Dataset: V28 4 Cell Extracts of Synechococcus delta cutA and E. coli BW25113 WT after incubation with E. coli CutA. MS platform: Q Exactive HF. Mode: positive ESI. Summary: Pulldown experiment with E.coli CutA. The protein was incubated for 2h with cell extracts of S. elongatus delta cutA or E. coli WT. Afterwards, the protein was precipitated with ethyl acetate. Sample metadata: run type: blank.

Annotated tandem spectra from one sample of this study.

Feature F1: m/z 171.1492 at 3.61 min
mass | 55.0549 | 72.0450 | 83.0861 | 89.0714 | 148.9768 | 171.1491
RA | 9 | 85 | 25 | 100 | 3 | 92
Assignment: Likely formula C9H18N2O ([M+H]+, ion C9H19N2O+). Confidence 0.91.
Ranked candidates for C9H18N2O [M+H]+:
- 3-Cyclohexyl-1,1-dimethylurea, CN(C)C(=O)NC1CCCCC1, p=0.28
- none of these, p=0.72
Peak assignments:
- m/z 171.1491 precursor
- m/z 89.0714 C3H9N2O+ (C6H10 lost)
- m/z 83.0861 C6H11+ (C3H8N2O lost)
- m/z 72.0450 C3H6NO+ (C6H13N lost)
- m/z 55.0549 C4H7+

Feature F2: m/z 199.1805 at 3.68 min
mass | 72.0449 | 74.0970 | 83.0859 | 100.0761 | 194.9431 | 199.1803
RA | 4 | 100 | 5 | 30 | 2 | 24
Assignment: Likely formula C11H22N2O ([M+H]+, ion C11H23N2O+). Confidence 0.96.
Ranked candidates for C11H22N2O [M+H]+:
- 3-cyclohexyl-1,1-diethylurea, CCN(CC)C(=O)NC1CCCCC1, p=0.20
- none of these, p=0.80
Peak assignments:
- m/z 199.1803 precursor
- m/z 100.0761 C5H10NO+ (C6H13N lost)
- m/z 83.0859 C6H11+
- m/z 74.0970 C4H12N+
- m/z 72.0449 C3H6NO+

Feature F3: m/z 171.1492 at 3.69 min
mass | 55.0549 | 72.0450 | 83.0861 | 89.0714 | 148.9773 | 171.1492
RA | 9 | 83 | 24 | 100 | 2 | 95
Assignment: Likely formula C9H18N2O ([M+H]+, ion C9H19N2O+). Confidence 0.91.
Ranked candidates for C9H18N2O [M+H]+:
- 3-Cyclohexyl-1,1-dimethylurea, CN(C)C(=O)NC1CCCCC1, p=0.28
- none of these, p=0.72
Peak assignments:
- m/z 171.1492 precursor
- m/z 89.0714 C3H9N2O+ (C6H10 lost)
- m/z 83.0861 C6H11+ (C3H8N2O lost)
- m/z 72.0450 C3H6NO+ (C6H13N lost)
- m/z 55.0549 C4H7+

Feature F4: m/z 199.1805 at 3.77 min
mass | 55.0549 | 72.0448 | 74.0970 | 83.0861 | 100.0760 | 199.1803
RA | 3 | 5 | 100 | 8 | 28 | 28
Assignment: Likely formula C11H22N2O ([M+H]+, ion C11H23N2O+). Class: Organic carbonic acids and derivatives. Confidence 0.96.
Ranked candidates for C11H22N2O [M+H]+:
- 3-cyclohexyl-1,1-diethylurea, CCN(CC)C(=O)NC1CCCCC1, p=0.20
- none of these, p=0.80
Peak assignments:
- m/z 199.1803 precursor
- m/z 100.0760 C5H10NO+ (C6H13N lost)
- m/z 83.0861 C6H11+
- m/z 74.0970 C4H12N+
- m/z 72.0448 C3H6NO+

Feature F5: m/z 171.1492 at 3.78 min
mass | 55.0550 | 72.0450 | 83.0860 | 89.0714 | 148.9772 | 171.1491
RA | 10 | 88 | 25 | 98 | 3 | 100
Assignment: Likely formula C9H18N2O ([M+H]+, ion C9H19N2O+). Confidence 0.91.
Ranked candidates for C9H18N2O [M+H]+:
- 3-Cyclohexyl-1,1-dimethylurea, CN(C)C(=O)NC1CCCCC1, p=0.28
- none of these, p=0.72
Peak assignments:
- m/z 171.1491 precursor
- m/z 89.0714 C3H9N2O+ (C6H10 lost)
- m/z 83.0860 C6H11+ (C3H8N2O lost)
- m/z 72.0450 C3H6NO+ (C6H13N lost)
- m/z 55.0550 C4H7+

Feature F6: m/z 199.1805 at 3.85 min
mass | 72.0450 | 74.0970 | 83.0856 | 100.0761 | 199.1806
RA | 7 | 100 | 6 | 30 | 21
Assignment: Likely formula C11H22N2O ([M+H]+, ion C11H23N2O+). Class: Organic carbonic acids and derivatives. Confidence 0.96.
Ranked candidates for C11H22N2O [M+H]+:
- 3-cyclohexyl-1,1-diethylurea, CCN(CC)C(=O)NC1CCCCC1, p=0.20
- none of these, p=0.80
Peak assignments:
- m/z 199.1806 precursor
- m/z 100.0761 C5H10NO+ (C6H13N lost)
- m/z 83.0856 C6H11+
- m/z 74.0970 C4H12N+
- m/z 72.0450 C3H6NO+

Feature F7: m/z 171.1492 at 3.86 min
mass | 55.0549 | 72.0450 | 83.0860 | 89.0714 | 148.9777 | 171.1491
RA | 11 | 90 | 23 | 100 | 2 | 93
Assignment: Likely formula C9H18N2O ([M+H]+, ion C9H19N2O+). Confidence 0.91.
Ranked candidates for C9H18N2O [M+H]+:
- 3-Cyclohexyl-1,1-dimethylurea, CN(C)C(=O)NC1CCCCC1, p=0.28
- none of these, p=0.72
Peak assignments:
- m/z 171.1491 precursor
- m/z 89.0714 C3H9N2O+ (C6H10 lost)
- m/z 83.0860 C6H11+ (C3H8N2O lost)
- m/z 72.0450 C3H6NO+ (C6H13N lost)
- m/z 55.0549 C4H7+

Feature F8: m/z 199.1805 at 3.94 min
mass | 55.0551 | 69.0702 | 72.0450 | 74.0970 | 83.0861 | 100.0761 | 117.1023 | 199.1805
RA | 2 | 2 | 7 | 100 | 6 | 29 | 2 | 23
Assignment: Likely formula C11H22N2O ([M+H]+, ion C11H23N2O+). Class: Organic carbonic acids and derivatives. Confidence 0.96.
Ranked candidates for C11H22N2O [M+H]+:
- 3-cyclohexyl-1,1-diethylurea, CCN(CC)C(=O)NC1CCCCC1, p=0.20
- none of these, p=0.80
Peak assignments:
- m/z 199.1805 precursor
- m/z 100.0761 C5H10NO+ (C6H13N lost)
- m/z 83.0861 C6H11+
- m/z 74.0970 C4H12N+
- m/z 72.0450 C3H6NO+

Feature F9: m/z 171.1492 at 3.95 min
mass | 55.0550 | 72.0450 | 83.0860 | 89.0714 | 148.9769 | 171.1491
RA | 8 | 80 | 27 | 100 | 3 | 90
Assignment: Likely formula C9H18N2O ([M+H]+, ion C9H19N2O+). Confidence 0.91.
Ranked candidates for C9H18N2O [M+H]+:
- 3-Cyclohexyl-1,1-dimethylurea, CN(C)C(=O)NC1CCCCC1, p=0.28
- none of these, p=0.72
Peak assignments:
- m/z 171.1491 precursor
- m/z 89.0714 C3H9N2O+ (C6H10 lost)
- m/z 83.0860 C6H11+ (C3H8N2O lost)
- m/z 72.0450 C3H6NO+ (C6H13N lost)
- m/z 55.0550 C4H7+

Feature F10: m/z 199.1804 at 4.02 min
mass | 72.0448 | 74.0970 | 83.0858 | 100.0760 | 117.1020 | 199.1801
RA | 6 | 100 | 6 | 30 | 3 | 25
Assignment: Likely formula C11H22N2O ([M+H]+, ion C11H23N2O+). Class: Organic carbonic acids and derivatives. Confidence 0.96.
Ranked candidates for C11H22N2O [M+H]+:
- 3-cyclohexyl-1,1-diethylurea, CCN(CC)C(=O)NC1CCCCC1, p=0.20
- none of these, p=0.80
Peak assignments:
- m/z 199.1801 precursor
- m/z 100.0760 C5H10NO+ (C6H13N lost)
- m/z 83.0858 C6H11+
- m/z 74.0970 C4H12N+
- m/z 72.0448 C3H6NO+

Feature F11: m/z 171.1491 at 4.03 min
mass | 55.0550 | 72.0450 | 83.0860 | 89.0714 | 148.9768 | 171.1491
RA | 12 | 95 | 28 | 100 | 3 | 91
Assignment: Likely formula C9H18N2O ([M+H]+, ion C9H19N2O+). Confidence 0.91.
Ranked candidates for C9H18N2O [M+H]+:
- 3-Cyclohexyl-1,1-dimethylurea, CN(C)C(=O)NC1CCCCC1, p=0.28
- none of these, p=0.72
Peak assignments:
- m/z 171.1491 precursor
- m/z 89.0714 C3H9N2O+ (C6H10 lost)
- m/z 83.0860 C6H11+ (C3H8N2O lost)
- m/z 72.0450 C3H6NO+ (C6H13N lost)
- m/z 55.0550 C4H7+

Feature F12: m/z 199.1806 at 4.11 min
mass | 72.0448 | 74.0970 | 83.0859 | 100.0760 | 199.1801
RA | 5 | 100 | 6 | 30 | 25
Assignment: Likely formula C11H22N2O ([M+H]+, ion C11H23N2O+). Class: Organic carbonic acids and derivatives. Confidence 0.96.
Ranked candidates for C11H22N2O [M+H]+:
- 3-cyclohexyl-1,1-diethylurea, CCN(CC)C(=O)NC1CCCCC1, p=0.20
- none of these, p=0.80
Peak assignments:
- m/z 199.1801 precursor
- m/z 100.0760 C5H10NO+ (C6H13N lost)
- m/z 83.0859 C6H11+
- m/z 74.0970 C4H12N+
- m/z 72.0448 C3H6NO+

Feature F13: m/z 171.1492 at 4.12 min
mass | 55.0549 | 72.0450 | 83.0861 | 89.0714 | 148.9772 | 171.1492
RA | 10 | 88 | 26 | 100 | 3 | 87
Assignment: Likely formula C9H18N2O ([M+H]+, ion C9H19N2O+). Confidence 0.90.
Ranked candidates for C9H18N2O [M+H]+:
- 3-Cyclohexyl-1,1-dimethylurea, CN(C)C(=O)NC1CCCCC1, p=0.28
- none of these, p=0.72
Peak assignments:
- m/z 171.1492 precursor
- m/z 89.0714 C3H9N2O+ (C6H10 lost)
- m/z 83.0861 C6H11+ (C3H8N2O lost)
- m/z 72.0450 C3H6NO+ (C6H13N lost)
- m/z 55.0549 C4H7+

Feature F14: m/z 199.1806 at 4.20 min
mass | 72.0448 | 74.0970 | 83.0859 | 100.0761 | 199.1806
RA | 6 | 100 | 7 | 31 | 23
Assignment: Likely formula C11H22N2O ([M+H]+, ion C11H23N2O+). Class: Organic carbonic acids and derivatives. Confidence 0.96.
Ranked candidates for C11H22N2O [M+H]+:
- 3-cyclohexyl-1,1-diethylurea, CCN(CC)C(=O)NC1CCCCC1, p=0.20
- none of these, p=0.80
Peak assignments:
- m/z 199.1806 precursor
- m/z 100.0761 C5H10NO+ (C6H13N lost)
- m/z 83.0859 C6H11+
- m/z 74.0970 C4H12N+
- m/z 72.0448 C3H6NO+

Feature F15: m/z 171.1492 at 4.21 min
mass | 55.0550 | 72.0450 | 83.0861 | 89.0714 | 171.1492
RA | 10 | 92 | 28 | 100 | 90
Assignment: Likely formula C9H18N2O ([M+H]+, ion C9H19N2O+). Confidence 0.91.
Ranked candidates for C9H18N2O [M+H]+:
- 3-Cyclohexyl-1,1-dimethylurea, CN(C)C(=O)NC1CCCCC1, p=0.28
- none of these, p=0.72
Peak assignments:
- m/z 171.1492 precursor
- m/z 89.0714 C3H9N2O+ (C6H10 lost)
- m/z 83.0861 C6H11+ (C3H8N2O lost)
- m/z 72.0450 C3H6NO+ (C6H13N lost)
- m/z 55.0550 C4H7+

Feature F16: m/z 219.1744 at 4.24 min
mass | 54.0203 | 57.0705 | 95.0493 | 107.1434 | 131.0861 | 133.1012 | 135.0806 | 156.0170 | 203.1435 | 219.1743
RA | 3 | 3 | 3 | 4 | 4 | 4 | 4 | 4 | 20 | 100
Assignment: Ion formula C15H23O+; adduct and structure open. Confidence 0.99.
Ranked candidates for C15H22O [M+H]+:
- 1-(4-heptylphenyl)ethanone, CCCCCCCc1ccc(C(C)=O)cc1, p=0.14
- 3,5-Di-tert-butylbenzaldehyde, CC(C)(C)c1cc(C=O)cc(C(C)(C)C)c1, p=0.04
- none of these, p=0.82
Peak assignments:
- m/z 219.1743 precursor
- m/z 203.1435 C14H19O+ (CH4 lost)
- m/z 135.0806 C9H11O+ (C6H12 lost)
- m/z 133.1012 C10H13+ (C5H10O lost)
- m/z 131.0861 C10H11+ (C5H12O lost)
- m/z 95.0493 C6H7O+
- m/z 57.0705 C4H9+

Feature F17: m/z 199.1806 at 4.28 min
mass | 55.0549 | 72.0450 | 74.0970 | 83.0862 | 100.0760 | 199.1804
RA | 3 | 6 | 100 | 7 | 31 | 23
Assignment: Likely formula C11H22N2O ([M+H]+, ion C11H23N2O+). Class: Organic carbonic acids and derivatives. Confidence 0.96.
Ranked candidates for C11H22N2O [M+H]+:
- 3-cyclohexyl-1,1-diethylurea, CCN(CC)C(=O)NC1CCCCC1, p=0.20
- none of these, p=0.80
Peak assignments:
- m/z 199.1804 precursor
- m/z 100.0760 C5H10NO+ (C6H13N lost)
- m/z 83.0862 C6H11+
- m/z 74.0970 C4H12N+
- m/z 72.0450 C3H6NO+

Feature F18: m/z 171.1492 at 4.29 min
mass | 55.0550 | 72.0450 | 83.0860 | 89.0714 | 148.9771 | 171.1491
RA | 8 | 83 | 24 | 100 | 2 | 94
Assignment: Likely formula C9H18N2O ([M+H]+, ion C9H19N2O+). Confidence 0.91.
Ranked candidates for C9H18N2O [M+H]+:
- 3-Cyclohexyl-1,1-dimethylurea, CN(C)C(=O)NC1CCCCC1, p=0.28
- none of these, p=0.72
Peak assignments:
- m/z 171.1491 precursor
- m/z 89.0714 C3H9N2O+ (C6H10 lost)
- m/z 83.0860 C6H11+ (C3H8N2O lost)
- m/z 72.0450 C3H6NO+ (C6H13N lost)
- m/z 55.0550 C4H7+

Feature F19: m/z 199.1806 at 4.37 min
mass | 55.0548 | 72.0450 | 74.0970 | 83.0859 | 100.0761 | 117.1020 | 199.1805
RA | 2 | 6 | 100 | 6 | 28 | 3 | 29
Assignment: Likely formula C11H22N2O ([M+H]+, ion C11H23N2O+). Class: Organic carbonic acids and derivatives. Confidence 0.96.
Ranked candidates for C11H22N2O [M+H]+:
- 3-cyclohexyl-1,1-diethylurea, CCN(CC)C(=O)NC1CCCCC1, p=0.20
- none of these, p=0.80
Peak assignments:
- m/z 199.1805 precursor
- m/z 100.0761 C5H10NO+ (C6H13N lost)
- m/z 83.0859 C6H11+
- m/z 74.0970 C4H12N+
- m/z 72.0450 C3H6NO+

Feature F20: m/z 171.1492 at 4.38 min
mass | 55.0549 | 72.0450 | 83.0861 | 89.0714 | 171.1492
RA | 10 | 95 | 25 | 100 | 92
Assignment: Likely formula C9H18N2O ([M+H]+, ion C9H19N2O+). Confidence 0.91.
Ranked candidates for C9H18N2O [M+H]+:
- 3-Cyclohexyl-1,1-dimethylurea, CN(C)C(=O)NC1CCCCC1, p=0.28
- none of these, p=0.72
Peak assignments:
- m/z 171.1492 precursor
- m/z 89.0714 C3H9N2O+ (C6H10 lost)
- m/z 83.0861 C6H11+ (C3H8N2O lost)
- m/z 72.0450 C3H6NO+ (C6H13N lost)
- m/z 55.0549 C4H7+

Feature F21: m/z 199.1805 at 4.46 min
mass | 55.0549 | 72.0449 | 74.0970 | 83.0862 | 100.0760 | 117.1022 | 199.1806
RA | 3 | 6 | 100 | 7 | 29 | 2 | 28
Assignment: Likely formula C11H22N2O ([M+H]+, ion C11H23N2O+). Class: Organic carbonic acids and derivatives. Confidence 0.96.
Ranked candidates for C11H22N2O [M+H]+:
- 3-cyclohexyl-1,1-diethylurea, CCN(CC)C(=O)NC1CCCCC1, p=0.20
- none of these, p=0.80
Peak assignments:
- m/z 199.1806 precursor
- m/z 100.0760 C5H10NO+ (C6H13N lost)
- m/z 83.0862 C6H11+
- m/z 74.0970 C4H12N+
- m/z 72.0449 C3H6NO+

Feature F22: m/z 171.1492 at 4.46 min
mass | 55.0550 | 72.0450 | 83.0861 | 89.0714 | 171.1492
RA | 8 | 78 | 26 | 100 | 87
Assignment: Likely formula C9H18N2O ([M+H]+, ion C9H19N2O+). Confidence 0.91.
Ranked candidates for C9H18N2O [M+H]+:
- 3-Cyclohexyl-1,1-dimethylurea, CN(C)C(=O)NC1CCCCC1, p=0.28
- none of these, p=0.72
Peak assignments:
- m/z 171.1492 precursor
- m/z 89.0714 C3H9N2O+ (C6H10 lost)
- m/z 83.0861 C6H11+ (C3H8N2O lost)
- m/z 72.0450 C3H6NO+ (C6H13N lost)
- m/z 55.0550 C4H7+

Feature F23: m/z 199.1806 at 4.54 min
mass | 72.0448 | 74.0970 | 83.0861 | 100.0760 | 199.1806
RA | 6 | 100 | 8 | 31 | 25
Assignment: Likely formula C11H22N2O ([M+H]+, ion C11H23N2O+). Confidence 0.96.
Ranked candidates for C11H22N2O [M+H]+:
- 3-cyclohexyl-1,1-diethylurea, CCN(CC)C(=O)NC1CCCCC1, p=0.20
- none of these, p=0.80
Peak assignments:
- m/z 199.1806 precursor
- m/z 100.0760 C5H10NO+ (C6H13N lost)
- m/z 83.0861 C6H11+
- m/z 74.0970 C4H12N+
- m/z 72.0448 C3H6NO+

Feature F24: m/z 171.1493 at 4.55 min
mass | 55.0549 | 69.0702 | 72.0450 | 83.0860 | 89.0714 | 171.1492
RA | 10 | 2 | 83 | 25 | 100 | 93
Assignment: Likely formula C9H18N2O ([M+H]+, ion C9H19N2O+). Confidence 0.91.
Ranked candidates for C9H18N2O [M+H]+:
- 3-Cyclohexyl-1,1-dimethylurea, CN(C)C(=O)NC1CCCCC1, p=0.28
- none of these, p=0.72
Peak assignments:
- m/z 171.1492 precursor
- m/z 89.0714 C3H9N2O+ (C6H10 lost)
- m/z 83.0860 C6H11+ (C3H8N2O lost)
- m/z 72.0450 C3H6NO+ (C6H13N lost)
- m/z 55.0549 C4H7+

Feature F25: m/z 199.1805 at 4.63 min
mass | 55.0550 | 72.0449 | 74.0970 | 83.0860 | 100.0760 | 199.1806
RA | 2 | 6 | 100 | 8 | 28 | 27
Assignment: Likely formula C11H22N2O ([M+H]+, ion C11H23N2O+). Confidence 0.96.
Ranked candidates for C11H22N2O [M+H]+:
- 3-cyclohexyl-1,1-diethylurea, CCN(CC)C(=O)NC1CCCCC1, p=0.20
- none of these, p=0.80
Peak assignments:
- m/z 199.1806 precursor
- m/z 100.0760 C5H10NO+ (C6H13N lost)
- m/z 83.0860 C6H11+
- m/z 74.0970 C4H12N+
- m/z 72.0449 C3H6NO+

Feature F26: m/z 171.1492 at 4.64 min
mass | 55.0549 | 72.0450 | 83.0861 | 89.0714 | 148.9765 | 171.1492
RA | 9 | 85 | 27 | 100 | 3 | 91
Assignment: Likely formula C9H18N2O ([M+H]+, ion C9H19N2O+). Confidence 0.91.
Ranked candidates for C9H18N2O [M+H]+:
- 3-Cyclohexyl-1,1-dimethylurea, CN(C)C(=O)NC1CCCCC1, p=0.28
- none of these, p=0.72
Peak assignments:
- m/z 171.1492 precursor
- m/z 89.0714 C3H9N2O+ (C6H10 lost)
- m/z 83.0861 C6H11+ (C3H8N2O lost)
- m/z 72.0450 C3H6NO+ (C6H13N lost)
- m/z 55.0549 C4H7+

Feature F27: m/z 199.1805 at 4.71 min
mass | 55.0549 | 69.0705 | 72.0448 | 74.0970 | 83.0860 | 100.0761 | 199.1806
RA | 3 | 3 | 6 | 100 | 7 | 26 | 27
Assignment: Likely formula C11H22N2O ([M+H]+, ion C11H23N2O+). Class: Organic carbonic acids and derivatives. Confidence 0.96.
Ranked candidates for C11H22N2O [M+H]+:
- 3-cyclohexyl-1,1-diethylurea, CCN(CC)C(=O)NC1CCCCC1, p=0.20
- none of these, p=0.80
Peak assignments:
- m/z 199.1806 precursor
- m/z 100.0761 C5H10NO+ (C6H13N lost)
- m/z 83.0860 C6H11+
- m/z 74.0970 C4H12N+
- m/z 72.0448 C3H6NO+

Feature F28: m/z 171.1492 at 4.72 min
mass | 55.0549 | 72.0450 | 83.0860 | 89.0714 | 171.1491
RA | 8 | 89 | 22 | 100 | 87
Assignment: Likely formula C9H18N2O ([M+H]+, ion C9H19N2O+). Confidence 0.91.
Ranked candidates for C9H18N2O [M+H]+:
- 3-Cyclohexyl-1,1-dimethylurea, CN(C)C(=O)NC1CCCCC1, p=0.28
- none of these, p=0.72
Peak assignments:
- m/z 171.1491 precursor
- m/z 89.0714 C3H9N2O+ (C6H10 lost)
- m/z 83.0860 C6H11+ (C3H8N2O lost)
- m/z 72.0450 C3H6NO+ (C6H13N lost)
- m/z 55.0549 C4H7+

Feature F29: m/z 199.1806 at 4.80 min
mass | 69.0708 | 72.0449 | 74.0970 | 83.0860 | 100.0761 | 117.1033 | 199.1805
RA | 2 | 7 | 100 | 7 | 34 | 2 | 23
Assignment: Likely formula C11H22N2O ([M+H]+, ion C11H23N2O+). Class: Organic carbonic acids and derivatives. Confidence 0.96.
Ranked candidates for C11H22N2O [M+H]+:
- 3-cyclohexyl-1,1-diethylurea, CCN(CC)C(=O)NC1CCCCC1, p=0.20
- none of these, p=0.80
Peak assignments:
- m/z 199.1805 precursor
- m/z 100.0761 C5H10NO+ (C6H13N lost)
- m/z 83.0860 C6H11+
- m/z 74.0970 C4H12N+
- m/z 72.0449 C3H6NO+

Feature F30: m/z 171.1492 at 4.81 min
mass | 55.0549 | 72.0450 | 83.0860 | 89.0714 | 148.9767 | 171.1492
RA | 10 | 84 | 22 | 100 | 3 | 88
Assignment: Likely formula C9H18N2O ([M+H]+, ion C9H19N2O+). Confidence 0.91.
Ranked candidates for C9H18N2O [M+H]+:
- 3-Cyclohexyl-1,1-dimethylurea, CN(C)C(=O)NC1CCCCC1, p=0.28
- none of these, p=0.72
Peak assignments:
- m/z 171.1492 precursor
- m/z 89.0714 C3H9N2O+ (C6H10 lost)
- m/z 83.0860 C6H11+ (C3H8N2O lost)
- m/z 72.0450 C3H6NO+ (C6H13N lost)
- m/z 55.0549 C4H7+

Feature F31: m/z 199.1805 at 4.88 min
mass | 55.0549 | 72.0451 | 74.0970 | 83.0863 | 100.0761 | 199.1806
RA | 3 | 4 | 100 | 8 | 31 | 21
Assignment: Likely formula C11H22N2O ([M+H]+, ion C11H23N2O+). Class: Organic carbonic acids and derivatives. Confidence 0.96.
Ranked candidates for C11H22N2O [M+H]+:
- 3-cyclohexyl-1,1-diethylurea, CCN(CC)C(=O)NC1CCCCC1, p=0.20
- none of these, p=0.80
Peak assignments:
- m/z 199.1806 precursor
- m/z 100.0761 C5H10NO+ (C6H13N lost)
- m/z 83.0863 C6H11+
- m/z 74.0970 C4H12N+
- m/z 72.0451 C3H6NO+

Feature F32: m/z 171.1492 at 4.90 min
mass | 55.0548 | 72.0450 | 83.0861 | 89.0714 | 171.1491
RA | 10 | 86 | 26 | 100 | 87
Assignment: Likely formula C9H18N2O ([M+H]+, ion C9H19N2O+). Confidence 0.91.
Ranked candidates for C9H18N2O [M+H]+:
- 3-Cyclohexyl-1,1-dimethylurea, CN(C)C(=O)NC1CCCCC1, p=0.28
- none of these, p=0.72
Peak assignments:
- m/z 171.1491 precursor
- m/z 89.0714 C3H9N2O+ (C6H10 lost)
- m/z 83.0861 C6H11+ (C3H8N2O lost)
- m/z 72.0450 C3H6NO+ (C6H13N lost)
- m/z 55.0548 C4H7+

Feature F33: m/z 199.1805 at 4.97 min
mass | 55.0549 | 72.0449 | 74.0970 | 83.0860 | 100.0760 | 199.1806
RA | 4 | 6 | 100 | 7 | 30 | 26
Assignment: Likely formula C11H22N2O ([M+H]+, ion C11H23N2O+). Class: Organic carbonic acids and derivatives. Confidence 0.96.
Ranked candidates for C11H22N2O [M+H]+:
- 3-cyclohexyl-1,1-diethylurea, CCN(CC)C(=O)NC1CCCCC1, p=0.20
- none of these, p=0.80
Peak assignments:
- m/z 199.1806 precursor
- m/z 100.0760 C5H10NO+ (C6H13N lost)
- m/z 83.0860 C6H11+
- m/z 74.0970 C4H12N+
- m/z 72.0449 C3H6NO+
- m/z 55.0549 C4H7+
